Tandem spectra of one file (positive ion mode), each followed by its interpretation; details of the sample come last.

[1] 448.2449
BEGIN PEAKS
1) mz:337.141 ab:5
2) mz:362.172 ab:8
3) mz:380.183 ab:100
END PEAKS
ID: Palbociclib, CC(=O)c1c(C)c2cnc(Nc3ccc(N4CCNCC4)cn3)nc2n(C2CCCC2)c1=O; C24H29N7O2, [M+H]+. No standard was run. Class: Diazinanes. (p = 0.91).
Chance of each structure for C24H29N7O2 [M+H]+: Palbociclib, CC(=O)c1c(C)c2cnc(Nc3ccc(N4CCNCC4)cn3)nc2n(C2CCCC2)c1=O (91%) | not listed (9%)
Peak assignments: m/z 337.141 C17H17N6O2+ | m/z 362.172 C19H20N7O+ | m/z 380.183 C19H22N7O2+

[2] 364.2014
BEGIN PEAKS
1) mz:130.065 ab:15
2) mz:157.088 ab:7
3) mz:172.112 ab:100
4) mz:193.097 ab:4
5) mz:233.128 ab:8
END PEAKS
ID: Bucindolol, CC(C)(Cc1c[nH]c2ccccc12)NCC(O)COc1ccccc1C#N; C22H25N3O2, [M+H]+. No standard was run. Class: Indoles and derivatives. (p = 1.00).
Chance of each structure for C22H25N3O2 [M+H]+: Bucindolol, CC(C)(Cc1c[nH]c2ccccc12)NCC(O)COc1ccccc1C#N (100%) | not listed (0%)
Peak assignments: m/z 130.065 C9H8N+ indolylmethyl (quinolinium) | m/z 172.112 C12H14N+ (piece *C(C)(C)Cc1c[nH]c2ccccc12) | m/z 233.128 C13H17N2O2+ (piece *C(C)(C)NCC(O)COc1ccccc1C#N)

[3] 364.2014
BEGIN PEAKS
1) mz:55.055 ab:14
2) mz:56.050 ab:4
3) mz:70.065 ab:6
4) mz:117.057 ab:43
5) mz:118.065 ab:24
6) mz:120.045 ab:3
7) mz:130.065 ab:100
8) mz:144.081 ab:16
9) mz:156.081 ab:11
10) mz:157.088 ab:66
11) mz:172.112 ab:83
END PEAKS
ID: Bucindolol, CC(C)(Cc1c[nH]c2ccccc12)NCC(O)COc1ccccc1C#N; C22H25N3O2, [M+H]+. No standard was run. Class: Indoles and derivatives. (p = 1.00).
Chance of each structure for C22H25N3O2 [M+H]+: Bucindolol, CC(C)(Cc1c[nH]c2ccccc12)NCC(O)COc1ccccc1C#N (100%) | not listed (0%)
Peak assignments: m/z 55.055 C4H7+ | m/z 56.050 C3H6N+ | m/z 70.065 C4H8N+ | m/z 117.057 C8H7N+• | m/z 118.065 C8H8N+ (piece *c1c[nH]c2ccccc12) | m/z 130.065 C9H8N+ indolylmethyl (quinolinium) | m/z 144.081 C10H10N+ | m/z 156.081 C11H10N+ | m/z 157.088 C11H11N+• | m/z 172.112 C12H14N+ (piece *C(C)(C)Cc1c[nH]c2ccccc12)

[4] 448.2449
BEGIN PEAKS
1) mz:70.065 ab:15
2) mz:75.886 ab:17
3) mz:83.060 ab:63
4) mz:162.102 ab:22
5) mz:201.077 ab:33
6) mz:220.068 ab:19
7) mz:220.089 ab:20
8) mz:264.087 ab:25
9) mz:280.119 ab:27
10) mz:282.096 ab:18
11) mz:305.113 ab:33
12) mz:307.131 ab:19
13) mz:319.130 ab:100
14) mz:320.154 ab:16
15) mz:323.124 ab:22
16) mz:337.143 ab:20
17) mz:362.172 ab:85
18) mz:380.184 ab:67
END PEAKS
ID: Palbociclib, CC(=O)c1c(C)c2cnc(Nc3ccc(N4CCNCC4)cn3)nc2n(C2CCCC2)c1=O; C24H29N7O2, [M+H]+. No standard was run. Class: Diazinanes. (p = 0.90).
Chance of each structure for C24H29N7O2 [M+H]+: Palbociclib, CC(=O)c1c(C)c2cnc(Nc3ccc(N4CCNCC4)cn3)nc2n(C2CCCC2)c1=O (90%) | not listed (10%)
Peak assignments: m/z 70.065 C4H8N+ | m/z 83.060 C4H7N2+ | m/z 162.102 C9H12N3+ (piece *c1ccc(N2CCNCC2)cn1) | m/z 201.077 C10H9N4O+ | m/z 220.089 C16H12O+• | m/z 264.087 C14H10N5O+ | m/z 280.119 C15H14N5O+ | m/z 307.131 C16H15N6O+ | m/z 319.130 C17H15N6O+ | m/z 323.124 C16H15N6O2+ | m/z 362.172 C19H20N7O+ | m/z 380.184 C19H22N7O2+

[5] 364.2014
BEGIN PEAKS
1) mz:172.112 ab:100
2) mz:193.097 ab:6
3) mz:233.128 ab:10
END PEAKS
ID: Bucindolol, CC(C)(Cc1c[nH]c2ccccc12)NCC(O)COc1ccccc1C#N; C22H25N3O2, [M+H]+. No standard was run. Class: Indoles and derivatives. (p = 1.00).
Chance of each structure for C22H25N3O2 [M+H]+: Bucindolol, CC(C)(Cc1c[nH]c2ccccc12)NCC(O)COc1ccccc1C#N (100%) | not listed (0%)
Peak assignments: m/z 172.112 C12H14N+ (piece *C(C)(C)Cc1c[nH]c2ccccc12) | m/z 193.097 C10H13N2O2+ (piece *NCC(O)COc1ccccc1C#N) | m/z 233.128 C13H17N2O2+ (piece *C(C)(C)NCC(O)COc1ccccc1C#N)

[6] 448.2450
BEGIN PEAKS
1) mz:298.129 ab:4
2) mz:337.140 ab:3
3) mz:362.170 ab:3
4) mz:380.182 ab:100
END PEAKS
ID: Palbociclib, CC(=O)c1c(C)c2cnc(Nc3ccc(N4CCNCC4)cn3)nc2n(C2CCCC2)c1=O; C24H29N7O2, [M+H]+. No standard was run. Class: Diazinanes. (p = 0.91).
Chance of each structure for C24H29N7O2 [M+H]+: Palbociclib, CC(=O)c1c(C)c2cnc(Nc3ccc(N4CCNCC4)cn3)nc2n(C2CCCC2)c1=O (91%) | not listed (9%)
Peak assignments: m/z 380.182 C19H22N7O2+

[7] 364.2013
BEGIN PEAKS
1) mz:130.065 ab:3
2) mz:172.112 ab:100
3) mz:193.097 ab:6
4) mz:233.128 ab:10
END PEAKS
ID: Bucindolol, CC(C)(Cc1c[nH]c2ccccc12)NCC(O)COc1ccccc1C#N; C22H25N3O2, [M+H]+. No standard was run. (p = 1.00).
Chance of each structure for C22H25N3O2 [M+H]+: Bucindolol, CC(C)(Cc1c[nH]c2ccccc12)NCC(O)COc1ccccc1C#N (100%) | not listed (0%)
Peak assignments: m/z 172.112 C12H14N+ (piece *C(C)(C)Cc1c[nH]c2ccccc12) | m/z 193.097 C10H13N2O2+ (piece *NCC(O)COc1ccccc1C#N) | m/z 233.128 C13H17N2O2+ (piece *C(C)(C)NCC(O)COc1ccccc1C#N)

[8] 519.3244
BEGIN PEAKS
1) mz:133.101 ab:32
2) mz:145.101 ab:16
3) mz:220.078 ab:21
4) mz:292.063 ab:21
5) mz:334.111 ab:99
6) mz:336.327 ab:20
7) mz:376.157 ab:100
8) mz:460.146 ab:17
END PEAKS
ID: The ion is C29H47N2O4S+. (p = 0.99).
Peak assignments: m/z 133.101 C10H13+ | m/z 145.101 C11H13+ | m/z 292.063 C14H14NO4S+ | m/z 334.111 C17H20NO4S+ | m/z 376.157 C20H26NO4S+

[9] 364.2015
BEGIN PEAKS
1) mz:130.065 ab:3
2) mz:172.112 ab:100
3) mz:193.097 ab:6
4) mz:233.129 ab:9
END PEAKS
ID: Bucindolol, CC(C)(Cc1c[nH]c2ccccc12)NCC(O)COc1ccccc1C#N; C22H25N3O2, [M+H]+. No standard was run. Class: Indoles and derivatives. (p = 1.00).
Chance of each structure for C22H25N3O2 [M+H]+: Bucindolol, CC(C)(Cc1c[nH]c2ccccc12)NCC(O)COc1ccccc1C#N (100%) | not listed (0%)
Peak assignments: m/z 172.112 C12H14N+ (piece *C(C)(C)Cc1c[nH]c2ccccc12) | m/z 193.097 C10H13N2O2+ (piece *NCC(O)COc1ccccc1C#N) | m/z 233.129 C13H17N2O2+ (piece *C(C)(C)NCC(O)COc1ccccc1C#N)

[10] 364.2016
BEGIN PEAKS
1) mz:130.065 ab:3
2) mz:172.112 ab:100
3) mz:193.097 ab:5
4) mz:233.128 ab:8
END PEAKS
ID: Bucindolol, CC(C)(Cc1c[nH]c2ccccc12)NCC(O)COc1ccccc1C#N; C22H25N3O2, [M+H]+. No standard was run. Class: Indoles and derivatives. (p = 1.00).
Chance of each structure for C22H25N3O2 [M+H]+: Bucindolol, CC(C)(Cc1c[nH]c2ccccc12)NCC(O)COc1ccccc1C#N (100%) | not listed (0%)
Peak assignments: m/z 172.112 C12H14N+ (piece *C(C)(C)Cc1c[nH]c2ccccc12) | m/z 193.097 C10H13N2O2+ (piece *NCC(O)COc1ccccc1C#N) | m/z 233.128 C13H17N2O2+ (piece *C(C)(C)NCC(O)COc1ccccc1C#N)

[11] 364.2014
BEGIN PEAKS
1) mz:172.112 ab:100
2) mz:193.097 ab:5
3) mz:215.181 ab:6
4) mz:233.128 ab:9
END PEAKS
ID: Bucindolol, CC(C)(Cc1c[nH]c2ccccc12)NCC(O)COc1ccccc1C#N; C22H25N3O2, [M+H]+. No standard was run. Class: Indoles and derivatives. (p = 1.00).
Chance of each structure for C22H25N3O2 [M+H]+: Bucindolol, CC(C)(Cc1c[nH]c2ccccc12)NCC(O)COc1ccccc1C#N (100%) | not listed (0%)
Peak assignments: m/z 172.112 C12H14N+ (piece *C(C)(C)Cc1c[nH]c2ccccc12) | m/z 193.097 C10H13N2O2+ (piece *NCC(O)COc1ccccc1C#N) | m/z 233.128 C13H17N2O2+ (piece *C(C)(C)NCC(O)COc1ccccc1C#N)

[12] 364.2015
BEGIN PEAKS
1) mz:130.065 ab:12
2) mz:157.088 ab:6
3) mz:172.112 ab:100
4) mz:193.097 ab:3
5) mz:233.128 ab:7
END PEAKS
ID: Bucindolol, CC(C)(Cc1c[nH]c2ccccc12)NCC(O)COc1ccccc1C#N; C22H25N3O2, [M+H]+. No standard was run. Class: Indoles and derivatives. (p = 1.00).
Chance of each structure for C22H25N3O2 [M+H]+: Bucindolol, CC(C)(Cc1c[nH]c2ccccc12)NCC(O)COc1ccccc1C#N (100%) | not listed (0%)
Peak assignments: m/z 130.065 C9H8N+ indolylmethyl (quinolinium) | m/z 172.112 C12H14N+ (piece *C(C)(C)Cc1c[nH]c2ccccc12) | m/z 233.128 C13H17N2O2+ (piece *C(C)(C)NCC(O)COc1ccccc1C#N)
